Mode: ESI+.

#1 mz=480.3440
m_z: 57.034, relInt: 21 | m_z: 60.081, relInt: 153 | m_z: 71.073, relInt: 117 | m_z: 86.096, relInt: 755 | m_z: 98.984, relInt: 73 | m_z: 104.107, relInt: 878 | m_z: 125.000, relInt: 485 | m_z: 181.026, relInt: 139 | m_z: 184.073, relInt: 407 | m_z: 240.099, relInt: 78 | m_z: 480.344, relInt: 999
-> The ion is C24H51NO6P+. (p = 1.00). Retention 7.4 min.
Assigned peaks: m/z 60.081 C3H10N+; m/z 86.096 C5H12N+; m/z 98.984 H4O4P+; m/z 104.107 C5H14NO+; m/z 125.000 C2H6O4P+; m/z 181.026 C5H10O5P+; m/z 184.073 C5H15NO4P+; m/z 240.099 C8H19NO5P+; m/z 480.344 precursor

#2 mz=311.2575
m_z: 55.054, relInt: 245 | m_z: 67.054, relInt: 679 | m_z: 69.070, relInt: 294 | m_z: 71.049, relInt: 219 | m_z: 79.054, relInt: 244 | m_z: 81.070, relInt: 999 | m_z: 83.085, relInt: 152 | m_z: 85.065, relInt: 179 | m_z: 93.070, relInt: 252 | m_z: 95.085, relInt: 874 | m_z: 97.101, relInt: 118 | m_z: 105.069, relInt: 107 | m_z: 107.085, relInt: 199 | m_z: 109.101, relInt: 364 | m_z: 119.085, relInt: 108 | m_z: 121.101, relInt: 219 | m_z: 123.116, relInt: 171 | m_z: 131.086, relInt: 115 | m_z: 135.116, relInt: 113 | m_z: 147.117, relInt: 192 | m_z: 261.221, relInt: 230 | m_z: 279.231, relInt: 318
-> The ion is C19H35O3+. Likely class: Fatty Acyls. (p = 1.00). Retention 7.5 min.
Assigned peaks: m/z 55.054 C4H7+; m/z 67.054 C5H7+; m/z 69.070 C5H9+; m/z 71.049 C4H7O+; m/z 79.054 C6H7+; m/z 81.070 C6H9+; m/z 83.085 C6H11+; m/z 85.065 C5H9O+; m/z 93.070 C7H9+; m/z 95.085 C7H11+; m/z 97.101 C7H13+; m/z 105.069 C8H9+; m/z 107.085 C8H11+; m/z 109.101 C8H13+; m/z 119.085 C9H11+; m/z 121.101 C9H13+; m/z 123.116 C9H15+; m/z 131.086 C10H11+; m/z 135.116 C10H15+; m/z 147.117 C11H15+; m/z 261.221 C18H29O+ (loss of CH6O2); m/z 279.231 C18H31O2+ (loss of CH4O)

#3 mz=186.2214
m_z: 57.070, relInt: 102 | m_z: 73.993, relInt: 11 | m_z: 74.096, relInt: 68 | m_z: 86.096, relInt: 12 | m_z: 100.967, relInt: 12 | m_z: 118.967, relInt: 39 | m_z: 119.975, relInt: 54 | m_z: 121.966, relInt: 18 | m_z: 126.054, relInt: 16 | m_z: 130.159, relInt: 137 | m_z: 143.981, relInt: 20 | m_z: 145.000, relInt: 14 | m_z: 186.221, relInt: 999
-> The ion is C12H28N+. Likely class: Organonitrogen compounds. (p = 1.00). Retention 7.5 min.
Assigned peaks: m/z 57.070 C4H9+; m/z 74.096 C4H12N+; m/z 86.096 C5H12N+; m/z 130.159 C8H20N+ (loss of C4H8); m/z 186.221 precursor

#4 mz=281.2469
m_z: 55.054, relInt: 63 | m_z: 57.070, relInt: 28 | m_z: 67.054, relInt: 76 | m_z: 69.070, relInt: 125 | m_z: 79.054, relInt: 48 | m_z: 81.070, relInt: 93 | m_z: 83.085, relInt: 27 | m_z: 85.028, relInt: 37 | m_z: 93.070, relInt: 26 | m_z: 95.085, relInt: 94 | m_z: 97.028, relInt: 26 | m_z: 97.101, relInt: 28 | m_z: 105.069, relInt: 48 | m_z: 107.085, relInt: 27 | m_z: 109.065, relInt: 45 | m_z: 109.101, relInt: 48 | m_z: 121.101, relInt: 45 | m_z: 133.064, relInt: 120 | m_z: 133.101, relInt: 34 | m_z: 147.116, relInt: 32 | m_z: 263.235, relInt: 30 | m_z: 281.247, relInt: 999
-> The ion is C18H33O2+. (p = 1.00). Retention 7.6 min.
Candidates for C18H32O2 [M+H]+, with the chance of each: 2-tridecyl-2,3-dihydropyran-6-one, CCCCCCCCCCCCCC1CC=CC(=O)O1 0.06; 2-tetradecyl-2H-furan-5-one, CCCCCCCCCCCCCCC1C=CC(=O)O1 0.05; something else 0.89
Assigned peaks: m/z 55.054 C4H7+; m/z 57.070 C4H9+; m/z 67.054 C5H7+; m/z 69.070 C5H9+; m/z 79.054 C6H7+; m/z 81.070 C6H9+; m/z 83.085 C6H11+; m/z 85.028 C4H5O2+; m/z 93.070 C7H9+; m/z 95.085 C7H11+; m/z 97.028 C5H5O2+; m/z 97.101 C7H13+; m/z 105.069 C8H9+; m/z 107.085 C8H11+; m/z 109.065 C7H9O+; m/z 109.101 C8H13+; m/z 121.101 C9H13+; m/z 133.101 C10H13+; m/z 147.116 C11H15+; m/z 281.247 precursor

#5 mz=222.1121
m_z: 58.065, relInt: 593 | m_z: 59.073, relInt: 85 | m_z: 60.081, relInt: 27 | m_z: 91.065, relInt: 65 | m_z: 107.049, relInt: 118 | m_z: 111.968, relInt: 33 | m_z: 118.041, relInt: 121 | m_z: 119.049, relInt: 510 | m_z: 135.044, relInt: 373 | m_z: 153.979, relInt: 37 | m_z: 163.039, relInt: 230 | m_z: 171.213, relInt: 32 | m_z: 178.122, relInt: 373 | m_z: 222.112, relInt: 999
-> The ion is C12H16NO3+. (p = 1.00). Retention 7.4 min.
Assigned peaks: m/z 58.065 C3H8N+; m/z 60.081 C3H10N+; m/z 107.049 C7H7O+; m/z 118.041 C8H6O+•; m/z 119.049 C8H7O+; m/z 135.044 C8H7O2+ (loss of C4H9NO); m/z 163.039 C9H7O3+ (loss of C3H9N); m/z 178.122 C11H16NO+ (loss of CO2); m/z 222.112 precursor

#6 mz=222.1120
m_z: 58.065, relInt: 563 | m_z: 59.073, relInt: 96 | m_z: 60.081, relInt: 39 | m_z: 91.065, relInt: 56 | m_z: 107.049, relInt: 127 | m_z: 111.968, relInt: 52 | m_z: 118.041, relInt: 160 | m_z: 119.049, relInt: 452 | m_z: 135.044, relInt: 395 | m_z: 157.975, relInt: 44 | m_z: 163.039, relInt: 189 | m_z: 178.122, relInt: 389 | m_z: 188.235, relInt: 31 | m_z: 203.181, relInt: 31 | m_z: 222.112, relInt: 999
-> The ion is C12H16NO3+. (p = 1.00). Retention 7.6 min.
Assigned peaks: m/z 58.065 C3H8N+; m/z 60.081 C3H10N+; m/z 107.049 C7H7O+; m/z 118.041 C8H6O+•; m/z 119.049 C8H7O+; m/z 135.044 C8H7O2+ (loss of C4H9NO); m/z 163.039 C9H7O3+ (loss of C3H9N); m/z 178.122 C11H16NO+ (loss of CO2); m/z 222.112 precursor

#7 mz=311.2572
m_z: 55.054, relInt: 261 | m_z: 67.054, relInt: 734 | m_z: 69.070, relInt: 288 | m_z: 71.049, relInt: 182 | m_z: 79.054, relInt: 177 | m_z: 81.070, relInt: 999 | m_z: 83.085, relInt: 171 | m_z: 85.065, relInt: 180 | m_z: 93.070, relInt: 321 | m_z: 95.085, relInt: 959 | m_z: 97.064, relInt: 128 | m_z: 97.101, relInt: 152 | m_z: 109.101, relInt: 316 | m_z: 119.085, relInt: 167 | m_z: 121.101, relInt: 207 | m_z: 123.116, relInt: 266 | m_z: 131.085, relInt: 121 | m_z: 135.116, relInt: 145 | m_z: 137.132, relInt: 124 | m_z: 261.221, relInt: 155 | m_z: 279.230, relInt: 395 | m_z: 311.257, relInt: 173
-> The ion is C19H35O3+. Likely class: Fatty Acyls. (p = 1.00). Retention 7.6 min.
Assigned peaks: m/z 55.054 C4H7+; m/z 67.054 C5H7+; m/z 69.070 C5H9+; m/z 71.049 C4H7O+; m/z 79.054 C6H7+; m/z 81.070 C6H9+; m/z 83.085 C6H11+; m/z 85.065 C5H9O+; m/z 93.070 C7H9+; m/z 95.085 C7H11+; m/z 97.064 C6H9O+; m/z 97.101 C7H13+; m/z 109.101 C8H13+; m/z 119.085 C9H11+; m/z 121.101 C9H13+; m/z 123.116 C9H15+; m/z 131.085 C10H11+; m/z 135.116 C10H15+; m/z 137.132 C10H17+; m/z 261.221 C18H29O+ (loss of CH6O2); m/z 279.230 C18H31O2+ (loss of CH4O); m/z 311.257 precursor

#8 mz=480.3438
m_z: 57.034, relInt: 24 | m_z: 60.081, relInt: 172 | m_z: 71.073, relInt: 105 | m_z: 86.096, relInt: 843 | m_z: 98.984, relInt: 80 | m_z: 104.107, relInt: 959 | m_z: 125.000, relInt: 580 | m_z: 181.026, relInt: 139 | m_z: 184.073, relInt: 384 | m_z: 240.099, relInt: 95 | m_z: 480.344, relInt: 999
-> The ion is C24H51NO6P+. Likely class: Glycerophospholipids. (p = 1.00). Retention 7.5 min.
Assigned peaks: m/z 60.081 C3H10N+; m/z 86.096 C5H12N+; m/z 98.984 H4O4P+; m/z 104.107 C5H14NO+; m/z 125.000 C2H6O4P+; m/z 181.026 C5H10O5P+; m/z 184.073 C5H15NO4P+; m/z 240.099 C8H19NO5P+; m/z 480.344 precursor

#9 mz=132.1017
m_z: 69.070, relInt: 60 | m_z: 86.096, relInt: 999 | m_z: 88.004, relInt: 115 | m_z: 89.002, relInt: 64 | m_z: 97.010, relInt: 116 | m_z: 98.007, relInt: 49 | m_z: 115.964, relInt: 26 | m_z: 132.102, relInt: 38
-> Ion C6H14NO2+, likely [M+H]+ of C6H13NO2; structure open. (p = 1.00). Retention 7.5 min.
Candidates for C6H13NO2 [M+H]+, with the chance of each: Leucine, CC(C)CC(N)C(=O)O 0.13; Isoleucine, CCC(C)C(N)C(=O)O 0.06; Norleucine, CCCCC(N)C(=O)O 0.04; something else 0.77
Assigned peaks: m/z 69.070 C5H9+ (loss of CH5NO2); m/z 86.096 C5H12N+ (loss of CH2O2); m/z 132.102 precursor

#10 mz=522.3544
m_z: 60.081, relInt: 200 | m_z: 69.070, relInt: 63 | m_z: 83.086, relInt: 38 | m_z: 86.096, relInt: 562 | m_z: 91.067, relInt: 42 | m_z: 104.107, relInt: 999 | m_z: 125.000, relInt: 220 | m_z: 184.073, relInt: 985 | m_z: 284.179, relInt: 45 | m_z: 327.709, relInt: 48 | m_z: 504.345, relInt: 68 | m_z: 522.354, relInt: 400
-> lysophosphatidylcholine; LPC 18:1; C26H52NO7P; [M+H]+. Double-bond position and branching are not determined. Retention 7.4 min.
Assigned peaks: m/z 60.081 C3H10N+; m/z 69.070 C5H9+; m/z 86.096 C5H12N+; m/z 104.107 C5H14NO+; m/z 125.000 C2H6O4P+; m/z 184.073 C5H15NO4P+; m/z 504.345 C26H51NO6P+ (loss of H2O); m/z 522.354 precursor

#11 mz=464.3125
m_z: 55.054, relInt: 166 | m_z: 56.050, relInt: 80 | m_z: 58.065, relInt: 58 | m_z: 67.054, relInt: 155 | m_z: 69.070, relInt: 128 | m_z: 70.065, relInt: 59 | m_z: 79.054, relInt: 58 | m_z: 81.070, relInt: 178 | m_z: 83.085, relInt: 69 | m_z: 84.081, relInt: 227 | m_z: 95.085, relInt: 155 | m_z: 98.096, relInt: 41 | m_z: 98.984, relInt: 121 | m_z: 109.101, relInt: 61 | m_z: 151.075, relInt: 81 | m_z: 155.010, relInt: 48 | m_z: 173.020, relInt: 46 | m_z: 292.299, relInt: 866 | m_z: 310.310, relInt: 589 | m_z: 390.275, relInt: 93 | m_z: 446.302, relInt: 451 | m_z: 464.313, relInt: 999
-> Ion C23H47NO6P+, likely [M+H]+ of C23H46NO6P; structure open. Likely class: Glycerophospholipids. (p = 0.95). Retention 7.6 min.
Candidates for C23H46NO6P [M+H]+, with the chance of each: CCCCCC=CCC=CCCCCCCCCNCCOP(=O)(O)OCC(O)CO (in silico) 0.13; something else 0.87
Assigned peaks: m/z 55.054 C4H7+; m/z 56.050 C3H6N+; m/z 58.065 C3H8N+; m/z 67.054 C5H7+; m/z 69.070 C5H9+; m/z 70.065 C4H8N+; m/z 79.054 C6H7+; m/z 81.070 C6H9+; m/z 83.085 C6H11+; m/z 84.081 C5H10N+; m/z 95.085 C7H11+; m/z 98.096 C6H12N+; m/z 98.984 H4O4P+; m/z 109.101 C8H13+; m/z 151.075 C9H11O2+; m/z 155.010 C3H8O5P+; m/z 173.020 C3H10O6P+; m/z 292.299 C20H38N+; m/z 310.310 C20H40NO+; m/z 390.275 C20H41NO4P+ (loss of C3H6O2); m/z 446.302 C23H45NO5P+ (loss of H2O); m/z 464.313 precursor

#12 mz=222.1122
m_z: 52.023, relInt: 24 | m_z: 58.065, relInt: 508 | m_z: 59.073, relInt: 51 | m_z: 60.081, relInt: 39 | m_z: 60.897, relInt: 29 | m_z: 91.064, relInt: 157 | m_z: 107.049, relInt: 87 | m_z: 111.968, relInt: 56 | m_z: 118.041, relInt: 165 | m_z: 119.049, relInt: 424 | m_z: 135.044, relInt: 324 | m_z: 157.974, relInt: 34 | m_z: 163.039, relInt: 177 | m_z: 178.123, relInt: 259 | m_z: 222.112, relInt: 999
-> The ion is C12H16NO3+. (p = 1.00). Retention 7.5 min.
Assigned peaks: m/z 58.065 C3H8N+; m/z 60.081 C3H10N+; m/z 107.049 C7H7O+; m/z 118.041 C8H6O+•; m/z 119.049 C8H7O+; m/z 135.044 C8H7O2+ (loss of C4H9NO); m/z 163.039 C9H7O3+ (loss of C3H9N); m/z 178.123 C11H16NO+ (loss of CO2); m/z 222.112 precursor

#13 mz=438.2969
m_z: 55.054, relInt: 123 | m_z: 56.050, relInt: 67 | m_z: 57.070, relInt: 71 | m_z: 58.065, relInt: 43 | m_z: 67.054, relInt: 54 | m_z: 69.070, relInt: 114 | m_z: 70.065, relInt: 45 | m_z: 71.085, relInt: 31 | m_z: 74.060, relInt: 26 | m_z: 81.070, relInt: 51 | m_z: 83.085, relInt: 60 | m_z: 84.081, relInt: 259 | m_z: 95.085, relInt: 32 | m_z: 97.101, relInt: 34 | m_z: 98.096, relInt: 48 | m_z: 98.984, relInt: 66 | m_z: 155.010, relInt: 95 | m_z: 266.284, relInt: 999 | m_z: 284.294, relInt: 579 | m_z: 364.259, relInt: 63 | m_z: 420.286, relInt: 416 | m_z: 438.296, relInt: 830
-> [M+H]+ of C21H44NO6P. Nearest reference: LPE O-16:1; the fit is partial. The chain is known only by its carbons and double bonds. Compound class: ether lysophosphatidylethanolamine. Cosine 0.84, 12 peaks. Retention 7.4 min.
Assigned peaks: m/z 81.070 C6H9+; m/z 83.085 C6H11+; m/z 84.081 C5H10N+; m/z 95.085 C7H11+; m/z 97.101 C7H13+; m/z 98.096 C6H12N+; m/z 98.984 H4O4P+; m/z 155.010 C3H8O5P+; m/z 266.284 C18H36N+; m/z 284.294 C18H38NO+; m/z 364.259 C18H39NO4P+ (loss of C3H6O2); m/z 420.286 C21H43NO5P+ (loss of H2O); m/z 438.296 precursor

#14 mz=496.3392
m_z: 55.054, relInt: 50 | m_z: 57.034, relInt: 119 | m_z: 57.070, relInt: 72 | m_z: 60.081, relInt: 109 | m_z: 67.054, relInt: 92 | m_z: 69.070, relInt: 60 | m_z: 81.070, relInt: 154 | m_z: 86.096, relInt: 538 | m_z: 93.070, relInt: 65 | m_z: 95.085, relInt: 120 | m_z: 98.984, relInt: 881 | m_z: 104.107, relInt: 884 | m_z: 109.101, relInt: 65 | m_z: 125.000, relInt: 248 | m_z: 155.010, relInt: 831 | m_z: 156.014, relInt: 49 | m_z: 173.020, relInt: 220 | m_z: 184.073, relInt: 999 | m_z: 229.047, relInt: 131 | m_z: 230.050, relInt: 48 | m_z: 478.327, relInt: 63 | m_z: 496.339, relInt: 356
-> Level 3: LPC 16:0 | C24H50NO7P | [M+H]+. The spectrum gives chain length, not branching or attachment site. Retention 7.5 min.
Assigned peaks: m/z 55.054 C4H7+; m/z 57.034 C3H5O+; m/z 57.070 C4H9+; m/z 60.081 C3H10N+; m/z 67.054 C5H7+; m/z 69.070 C5H9+; m/z 81.070 C6H9+; m/z 86.096 C5H12N+; m/z 93.070 C7H9+; m/z 95.085 C7H11+; m/z 98.984 H4O4P+; m/z 104.107 C5H14NO+; m/z 109.101 C8H13+; m/z 125.000 C2H6O4P+; m/z 155.010 C3H8O5P+; m/z 173.020 C3H10O6P+; m/z 184.073 C5H15NO4P+; m/z 229.047 C6H14O7P+; m/z 478.327 C24H49NO6P+ (loss of H2O); m/z 496.339 precursor

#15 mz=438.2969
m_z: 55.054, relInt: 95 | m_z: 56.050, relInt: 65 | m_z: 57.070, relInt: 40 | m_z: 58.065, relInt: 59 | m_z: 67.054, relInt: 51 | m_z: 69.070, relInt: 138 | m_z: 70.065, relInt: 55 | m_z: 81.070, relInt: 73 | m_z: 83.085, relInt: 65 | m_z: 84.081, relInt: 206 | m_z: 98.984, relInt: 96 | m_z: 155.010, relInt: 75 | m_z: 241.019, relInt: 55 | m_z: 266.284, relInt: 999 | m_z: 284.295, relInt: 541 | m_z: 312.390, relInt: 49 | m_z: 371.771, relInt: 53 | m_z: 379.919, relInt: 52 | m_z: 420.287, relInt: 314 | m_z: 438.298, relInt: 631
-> Tentative: LPE O-16:1 (C21H44NO6P, [M+H]+). Belongs to ether lysophosphatidylethanolamine. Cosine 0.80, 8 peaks. Retention 7.5 min.
Assigned peaks: m/z 81.070 C6H9+; m/z 83.085 C6H11+; m/z 84.081 C5H10N+; m/z 98.984 H4O4P+; m/z 155.010 C3H8O5P+; m/z 266.284 C18H36N+; m/z 284.295 C18H38NO+; m/z 420.287 C21H43NO5P+ (loss of H2O); m/z 438.298 precursor

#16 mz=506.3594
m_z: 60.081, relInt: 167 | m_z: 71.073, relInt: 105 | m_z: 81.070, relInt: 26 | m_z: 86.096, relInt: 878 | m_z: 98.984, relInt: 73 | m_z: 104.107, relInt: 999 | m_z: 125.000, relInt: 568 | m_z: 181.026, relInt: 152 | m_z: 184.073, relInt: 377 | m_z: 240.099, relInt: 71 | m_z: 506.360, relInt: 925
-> Ion C26H53NO6P+, likely [M+H]+ of C26H52NO6P; structure open. Likely class: Glycerophospholipids. (p = 0.94). Retention 7.6 min.
Assigned peaks: m/z 60.081 C3H10N+; m/z 86.096 C5H12N+; m/z 98.984 H4O4P+; m/z 104.107 C5H14NO+; m/z 125.000 C2H6O4P+; m/z 181.026 C5H10O5P+; m/z 184.073 C5H15NO4P+; m/z 240.099 C8H19NO5P+; m/z 506.360 precursor

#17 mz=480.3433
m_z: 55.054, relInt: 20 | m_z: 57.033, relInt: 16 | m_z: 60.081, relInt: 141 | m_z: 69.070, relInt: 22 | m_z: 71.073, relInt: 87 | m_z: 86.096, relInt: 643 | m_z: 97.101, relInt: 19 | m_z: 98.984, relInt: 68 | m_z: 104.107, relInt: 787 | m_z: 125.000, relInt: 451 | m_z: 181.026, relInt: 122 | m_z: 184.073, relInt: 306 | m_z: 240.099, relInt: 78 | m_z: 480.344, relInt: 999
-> The ion is C24H51NO6P+. Likely class: Glycerophospholipids. (p = 1.00). Retention 7.6 min.
Assigned peaks: m/z 60.081 C3H10N+; m/z 86.096 C5H12N+; m/z 98.984 H4O4P+; m/z 104.107 C5H14NO+; m/z 125.000 C2H6O4P+; m/z 181.026 C5H10O5P+; m/z 184.073 C5H15NO4P+; m/z 240.099 C8H19NO5P+; m/z 480.344 precursor

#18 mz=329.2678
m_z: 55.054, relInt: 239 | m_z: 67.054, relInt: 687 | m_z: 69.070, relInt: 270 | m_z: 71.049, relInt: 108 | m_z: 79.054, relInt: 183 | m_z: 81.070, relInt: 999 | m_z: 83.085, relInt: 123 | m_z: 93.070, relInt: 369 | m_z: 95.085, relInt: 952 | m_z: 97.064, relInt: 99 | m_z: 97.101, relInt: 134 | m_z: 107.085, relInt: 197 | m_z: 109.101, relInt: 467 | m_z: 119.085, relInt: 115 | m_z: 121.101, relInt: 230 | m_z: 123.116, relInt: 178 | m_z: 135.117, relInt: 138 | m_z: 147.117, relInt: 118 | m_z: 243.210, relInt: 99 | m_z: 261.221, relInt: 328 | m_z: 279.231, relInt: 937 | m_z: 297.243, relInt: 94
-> Ion C19H37O4+, likely [M+H]+ of C19H36O4; structure open. (p = 0.87). Retention 7.5 min.
Assigned peaks: m/z 55.054 C4H7+; m/z 67.054 C5H7+; m/z 69.070 C5H9+; m/z 71.049 C4H7O+; m/z 79.054 C6H7+; m/z 81.070 C6H9+; m/z 83.085 C6H11+; m/z 93.070 C7H9+; m/z 95.085 C7H11+; m/z 97.064 C6H9O+; m/z 97.101 C7H13+; m/z 107.085 C8H11+; m/z 109.101 C8H13+; m/z 119.085 C9H11+; m/z 121.101 C9H13+; m/z 123.116 C9H15+; m/z 135.117 C10H15+; m/z 147.117 C11H15+; m/z 243.210 C18H27+ (loss of CH10O4); m/z 261.221 C18H29O+ (loss of CH8O3); m/z 279.231 C18H31O2+ (loss of CH6O2); m/z 297.243 C18H33O3+ (loss of CH4O)

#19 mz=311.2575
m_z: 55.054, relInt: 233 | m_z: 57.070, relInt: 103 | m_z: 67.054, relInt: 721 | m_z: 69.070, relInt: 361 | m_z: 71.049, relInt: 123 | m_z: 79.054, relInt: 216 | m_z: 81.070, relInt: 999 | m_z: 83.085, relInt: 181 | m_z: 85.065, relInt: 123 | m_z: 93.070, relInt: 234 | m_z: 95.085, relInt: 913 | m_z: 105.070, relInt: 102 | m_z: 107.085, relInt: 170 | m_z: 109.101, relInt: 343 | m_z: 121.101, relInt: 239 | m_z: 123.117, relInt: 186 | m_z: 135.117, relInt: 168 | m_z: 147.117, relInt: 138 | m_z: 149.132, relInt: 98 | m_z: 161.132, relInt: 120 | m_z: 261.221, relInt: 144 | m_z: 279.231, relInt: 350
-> The ion is C19H35O3+. Likely class: Fatty Acyls. (p = 1.00). Retention 7.4 min.
Assigned peaks: m/z 55.054 C4H7+; m/z 57.070 C4H9+; m/z 67.054 C5H7+; m/z 69.070 C5H9+; m/z 71.049 C4H7O+; m/z 79.054 C6H7+; m/z 81.070 C6H9+; m/z 83.085 C6H11+; m/z 85.065 C5H9O+; m/z 93.070 C7H9+; m/z 95.085 C7H11+; m/z 105.070 C8H9+; m/z 107.085 C8H11+; m/z 109.101 C8H13+; m/z 121.101 C9H13+; m/z 123.117 C9H15+; m/z 135.117 C10H15+; m/z 147.117 C11H15+; m/z 149.132 C11H17+; m/z 161.132 C12H17+; m/z 261.221 C18H29O+ (loss of CH6O2); m/z 279.231 C18H31O2+ (loss of CH4O)

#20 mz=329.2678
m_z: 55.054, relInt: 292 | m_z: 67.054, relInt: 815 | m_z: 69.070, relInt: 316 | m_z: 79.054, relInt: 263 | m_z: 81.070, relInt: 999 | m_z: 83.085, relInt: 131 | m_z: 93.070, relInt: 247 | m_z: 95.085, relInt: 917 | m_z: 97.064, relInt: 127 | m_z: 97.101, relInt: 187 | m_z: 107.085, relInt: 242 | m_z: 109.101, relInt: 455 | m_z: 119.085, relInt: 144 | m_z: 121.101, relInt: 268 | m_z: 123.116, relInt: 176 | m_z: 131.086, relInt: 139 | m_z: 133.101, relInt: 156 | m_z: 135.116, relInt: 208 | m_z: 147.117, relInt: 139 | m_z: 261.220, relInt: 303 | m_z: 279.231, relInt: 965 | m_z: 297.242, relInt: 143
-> Ion C19H37O4+, likely [M+H]+ of C19H36O4; structure open. (p = 0.87). Retention 7.5 min.
Assigned peaks: m/z 55.054 C4H7+; m/z 67.054 C5H7+; m/z 69.070 C5H9+; m/z 79.054 C6H7+; m/z 81.070 C6H9+; m/z 83.085 C6H11+; m/z 93.070 C7H9+; m/z 95.085 C7H11+; m/z 97.064 C6H9O+; m/z 97.101 C7H13+; m/z 107.085 C8H11+; m/z 109.101 C8H13+; m/z 119.085 C9H11+; m/z 121.101 C9H13+; m/z 123.116 C9H15+; m/z 131.086 C10H11+; m/z 133.101 C10H13+; m/z 135.116 C10H15+; m/z 147.117 C11H15+; m/z 261.220 C18H29O+ (loss of CH8O3); m/z 279.231 C18H31O2+ (loss of CH6O2); m/z 297.242 C18H33O3+ (loss of CH4O)

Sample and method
Organism or sample type: Mus musculus
Instrument: Q Exactive
Preparation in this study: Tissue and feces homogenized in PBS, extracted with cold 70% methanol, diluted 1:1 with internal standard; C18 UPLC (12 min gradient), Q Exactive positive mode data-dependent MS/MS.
This injection: extract: 70% methanol; material: feces; genotype: wild type
Data set: BAAT knockout mouse metabolome
Keywords: Mouse, bile acid, BAAT
